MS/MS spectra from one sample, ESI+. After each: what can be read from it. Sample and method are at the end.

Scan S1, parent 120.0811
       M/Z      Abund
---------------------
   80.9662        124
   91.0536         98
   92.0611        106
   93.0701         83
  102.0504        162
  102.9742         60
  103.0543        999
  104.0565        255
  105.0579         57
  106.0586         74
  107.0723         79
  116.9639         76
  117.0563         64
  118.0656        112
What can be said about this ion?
The ion is C8H10N+. Observed at 33 s.

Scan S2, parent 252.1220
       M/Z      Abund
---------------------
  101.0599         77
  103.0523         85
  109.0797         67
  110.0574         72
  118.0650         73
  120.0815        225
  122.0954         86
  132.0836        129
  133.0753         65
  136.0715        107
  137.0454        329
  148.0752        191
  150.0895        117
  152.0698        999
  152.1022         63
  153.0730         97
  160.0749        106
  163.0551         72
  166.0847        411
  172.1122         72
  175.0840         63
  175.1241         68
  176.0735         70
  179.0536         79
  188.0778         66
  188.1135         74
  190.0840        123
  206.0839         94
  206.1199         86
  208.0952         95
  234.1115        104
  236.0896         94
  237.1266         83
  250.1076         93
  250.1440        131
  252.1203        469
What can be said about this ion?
Fragments: 166.0847 C9H12NO2+, 152.0698 C8H10NO2+. The ion is C13H18NO4+. Observed at 34 s.

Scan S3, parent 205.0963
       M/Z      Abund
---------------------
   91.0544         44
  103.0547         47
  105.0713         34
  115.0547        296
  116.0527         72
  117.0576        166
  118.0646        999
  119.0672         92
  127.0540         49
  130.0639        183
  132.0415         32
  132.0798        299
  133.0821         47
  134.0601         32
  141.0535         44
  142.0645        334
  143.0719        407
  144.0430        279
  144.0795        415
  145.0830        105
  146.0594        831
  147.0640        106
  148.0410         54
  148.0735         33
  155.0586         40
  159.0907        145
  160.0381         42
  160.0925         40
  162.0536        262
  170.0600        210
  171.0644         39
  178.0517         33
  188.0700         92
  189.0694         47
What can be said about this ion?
C11H12N2O2, [M+H]+: Tryptophan or an isomer (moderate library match). NC(Cc1c[nH]c2ccccc12)C(=O)O. (Organoheterocyclic compounds / Indoles and derivatives). Observed at 54 s.

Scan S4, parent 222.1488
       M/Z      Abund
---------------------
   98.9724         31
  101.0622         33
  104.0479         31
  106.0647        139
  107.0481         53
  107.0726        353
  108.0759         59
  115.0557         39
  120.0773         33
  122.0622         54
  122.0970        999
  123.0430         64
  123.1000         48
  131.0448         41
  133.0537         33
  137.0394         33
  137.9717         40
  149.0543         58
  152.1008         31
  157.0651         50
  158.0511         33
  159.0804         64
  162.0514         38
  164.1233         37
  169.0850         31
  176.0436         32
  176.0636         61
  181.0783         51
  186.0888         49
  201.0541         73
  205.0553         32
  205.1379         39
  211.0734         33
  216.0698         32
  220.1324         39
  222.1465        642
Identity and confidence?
The ion is C13H20NO2+. Observed at 87 s.

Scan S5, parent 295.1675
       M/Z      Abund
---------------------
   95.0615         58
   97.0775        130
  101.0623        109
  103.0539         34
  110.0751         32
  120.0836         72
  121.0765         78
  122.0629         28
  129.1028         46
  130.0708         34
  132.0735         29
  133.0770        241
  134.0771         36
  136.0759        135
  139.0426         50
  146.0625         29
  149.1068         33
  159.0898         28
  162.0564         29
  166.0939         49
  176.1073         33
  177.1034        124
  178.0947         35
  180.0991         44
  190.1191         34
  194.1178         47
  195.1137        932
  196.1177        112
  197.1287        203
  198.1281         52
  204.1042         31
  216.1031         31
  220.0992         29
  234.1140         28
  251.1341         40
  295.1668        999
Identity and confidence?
Peaks explained: 198.1281 C14H16N+, 197.1287 C10H17N2O2+, 195.1137 C10H15N2O2+, 136.0759 C8H10NO+, 133.0770 C8H9N2+, 121.0765 C7H9N2+. The ion is C15H23N2O4+. Observed at 155 s.

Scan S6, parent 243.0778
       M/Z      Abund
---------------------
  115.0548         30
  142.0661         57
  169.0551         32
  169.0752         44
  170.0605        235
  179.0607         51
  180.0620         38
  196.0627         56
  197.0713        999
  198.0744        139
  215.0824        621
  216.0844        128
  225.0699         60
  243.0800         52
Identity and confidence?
Ion C13H11N2O3+, likely [M+H]+ of C13H10N2O3; structure open. Observed at 156 s.
Possible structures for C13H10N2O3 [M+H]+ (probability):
- Cc1nc(C(=O)O)cc2c1[nH]c1ccc(O)cc12 (in silico): 0.08
- 5-(6-hydroxy-1H-indol-3-yl)-1H-pyrrole-2-carboxylic acid, O=C(O)c1ccc(-c2c[nH]c3cc(O)ccc23)[nH]1: 0.04
- Cc1nc(C(=O)O)cc2c1[nH]c1cc(O)ccc12 (in silico): 0.03
- 5-(4-hydroxy-1H-indol-3-yl)-1H-pyrrole-2-carboxylic acid, O=C(O)c1ccc(-c2c[nH]c3cccc(O)c23)[nH]1: 0.03
- not listed: 0.82

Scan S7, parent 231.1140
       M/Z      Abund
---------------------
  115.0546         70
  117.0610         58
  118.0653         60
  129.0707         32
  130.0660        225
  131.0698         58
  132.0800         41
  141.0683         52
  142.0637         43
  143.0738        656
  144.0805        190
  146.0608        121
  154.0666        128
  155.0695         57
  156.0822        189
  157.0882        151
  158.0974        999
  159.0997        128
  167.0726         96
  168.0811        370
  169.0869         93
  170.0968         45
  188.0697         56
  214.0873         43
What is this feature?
Neutral formula C13H14N2O2 ([M+H]+); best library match Tetrahydroharman-3-carboxylic acid, SMILES CC1NC(C(=O)O)Cc2c1[nH]c1ccccc21. Regioisomers cannot be ruled out by MS2. Belongs to Harmala alkaloids. Observed at 164 s.

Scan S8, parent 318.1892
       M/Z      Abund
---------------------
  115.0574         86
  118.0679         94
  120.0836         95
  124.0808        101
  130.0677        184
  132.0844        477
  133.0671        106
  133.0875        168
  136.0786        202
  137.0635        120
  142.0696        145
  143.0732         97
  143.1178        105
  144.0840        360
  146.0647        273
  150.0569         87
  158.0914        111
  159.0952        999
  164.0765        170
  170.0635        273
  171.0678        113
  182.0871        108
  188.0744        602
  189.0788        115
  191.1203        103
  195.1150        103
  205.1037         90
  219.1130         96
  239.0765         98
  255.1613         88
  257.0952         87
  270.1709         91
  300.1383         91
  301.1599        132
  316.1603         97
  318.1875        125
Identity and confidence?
No annotation. Observed at 222 s.

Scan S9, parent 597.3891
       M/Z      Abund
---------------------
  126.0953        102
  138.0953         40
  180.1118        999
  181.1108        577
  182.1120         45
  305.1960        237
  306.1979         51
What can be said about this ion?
No confident match or formula. Observed at 449 s.

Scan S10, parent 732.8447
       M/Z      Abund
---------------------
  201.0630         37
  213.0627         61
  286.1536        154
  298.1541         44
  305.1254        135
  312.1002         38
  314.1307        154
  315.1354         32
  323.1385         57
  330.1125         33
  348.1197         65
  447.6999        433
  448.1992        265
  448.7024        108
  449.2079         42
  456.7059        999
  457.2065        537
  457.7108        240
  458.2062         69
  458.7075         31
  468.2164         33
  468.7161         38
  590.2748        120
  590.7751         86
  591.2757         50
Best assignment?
Not annotated. Observed at 459 s.

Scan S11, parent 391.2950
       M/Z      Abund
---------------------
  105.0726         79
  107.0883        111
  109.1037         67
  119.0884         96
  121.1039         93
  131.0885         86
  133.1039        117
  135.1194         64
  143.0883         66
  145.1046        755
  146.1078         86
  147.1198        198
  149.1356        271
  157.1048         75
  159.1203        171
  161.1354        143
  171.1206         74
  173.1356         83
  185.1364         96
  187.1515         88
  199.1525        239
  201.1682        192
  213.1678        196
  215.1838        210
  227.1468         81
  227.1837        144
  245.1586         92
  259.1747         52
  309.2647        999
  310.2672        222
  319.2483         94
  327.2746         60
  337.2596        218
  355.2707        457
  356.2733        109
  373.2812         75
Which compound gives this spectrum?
Unknown. Observed at 473 s.

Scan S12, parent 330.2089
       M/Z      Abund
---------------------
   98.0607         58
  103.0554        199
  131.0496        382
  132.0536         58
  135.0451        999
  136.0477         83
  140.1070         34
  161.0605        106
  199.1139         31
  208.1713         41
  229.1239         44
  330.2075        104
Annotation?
The ion is C20H28NO3+. Likely class: Benzodioxoles. Observed at 551 s.

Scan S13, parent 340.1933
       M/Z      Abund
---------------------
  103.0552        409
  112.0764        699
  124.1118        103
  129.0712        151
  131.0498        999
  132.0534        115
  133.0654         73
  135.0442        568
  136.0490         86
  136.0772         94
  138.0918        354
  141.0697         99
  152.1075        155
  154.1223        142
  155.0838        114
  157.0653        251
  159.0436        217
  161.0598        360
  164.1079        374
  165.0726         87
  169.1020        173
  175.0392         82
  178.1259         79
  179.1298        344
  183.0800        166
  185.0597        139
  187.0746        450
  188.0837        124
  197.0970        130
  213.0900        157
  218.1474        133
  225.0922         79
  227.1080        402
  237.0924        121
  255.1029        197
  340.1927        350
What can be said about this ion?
The ion is C21H26NO3+. Likely class: Benzodioxoles. Observed at 555 s.

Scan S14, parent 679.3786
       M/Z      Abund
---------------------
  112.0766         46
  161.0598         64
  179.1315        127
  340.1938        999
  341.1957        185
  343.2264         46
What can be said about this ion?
The ion is C42H51N2O6+. Likely class: Benzodioxoles. Observed at 558 s.

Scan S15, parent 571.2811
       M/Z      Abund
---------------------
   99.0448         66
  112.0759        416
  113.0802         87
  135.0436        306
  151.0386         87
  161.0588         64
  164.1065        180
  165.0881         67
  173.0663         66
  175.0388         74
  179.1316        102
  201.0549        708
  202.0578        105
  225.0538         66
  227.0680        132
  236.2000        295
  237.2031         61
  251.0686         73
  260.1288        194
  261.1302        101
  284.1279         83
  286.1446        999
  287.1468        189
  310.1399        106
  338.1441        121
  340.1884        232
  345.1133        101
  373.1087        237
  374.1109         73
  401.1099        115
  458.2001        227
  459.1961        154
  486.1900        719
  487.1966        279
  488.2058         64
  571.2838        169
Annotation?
The ion is C34H39N2O6+. Likely class: Benzodioxoles. Observed at 564 s.

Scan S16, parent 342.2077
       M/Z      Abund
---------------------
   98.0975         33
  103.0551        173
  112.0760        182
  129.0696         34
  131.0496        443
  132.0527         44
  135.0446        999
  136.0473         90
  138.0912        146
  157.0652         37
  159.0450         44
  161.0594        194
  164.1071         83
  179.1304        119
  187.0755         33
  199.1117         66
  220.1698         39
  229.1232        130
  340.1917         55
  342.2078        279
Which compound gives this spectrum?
Neutral formula C21H27NO3 ([M+H]+); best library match Pipernonaline, SMILES O=C(C=CCCCCC=Cc1ccc2c(c1)OCO2)N1CCCCC1. Class: Organoheterocyclic compounds / Benzodioxoles. Observed at 571 s.

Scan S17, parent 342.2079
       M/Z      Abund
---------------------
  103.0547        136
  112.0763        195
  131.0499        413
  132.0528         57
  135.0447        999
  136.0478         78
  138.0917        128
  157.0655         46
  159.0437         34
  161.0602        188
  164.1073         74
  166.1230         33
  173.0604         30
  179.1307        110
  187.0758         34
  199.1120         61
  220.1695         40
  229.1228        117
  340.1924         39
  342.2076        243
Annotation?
[M+H]+, C21H27NO3, C(=CCCCCC=Cc1ccc2c(c1)OCO2)C(=O)N1CCCCC1, Pipernonaline [level 2]. (Benzodioxoles). Observed at 573 s.

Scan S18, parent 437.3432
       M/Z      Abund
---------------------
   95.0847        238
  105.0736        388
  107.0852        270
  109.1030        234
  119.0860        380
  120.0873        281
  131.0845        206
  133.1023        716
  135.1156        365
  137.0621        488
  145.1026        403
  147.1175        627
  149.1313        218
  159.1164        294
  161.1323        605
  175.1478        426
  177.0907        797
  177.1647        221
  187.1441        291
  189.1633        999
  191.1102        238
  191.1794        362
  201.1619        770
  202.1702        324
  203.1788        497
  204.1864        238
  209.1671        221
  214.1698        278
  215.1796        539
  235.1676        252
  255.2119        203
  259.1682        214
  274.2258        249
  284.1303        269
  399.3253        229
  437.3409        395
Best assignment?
Peaks explained: 201.1619 C15H21+, 189.1633 C14H21+, 177.0907 C11H13O2+. Best ion formula, uncertain: C30H45O2+. Observed at 576 s.

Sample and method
Listed for the study as a whole: Homo sapiens, Rattus norvegicus
MS platform: maXis
Preparation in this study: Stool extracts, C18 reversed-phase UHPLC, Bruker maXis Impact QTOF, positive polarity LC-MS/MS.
Material: stool
Method: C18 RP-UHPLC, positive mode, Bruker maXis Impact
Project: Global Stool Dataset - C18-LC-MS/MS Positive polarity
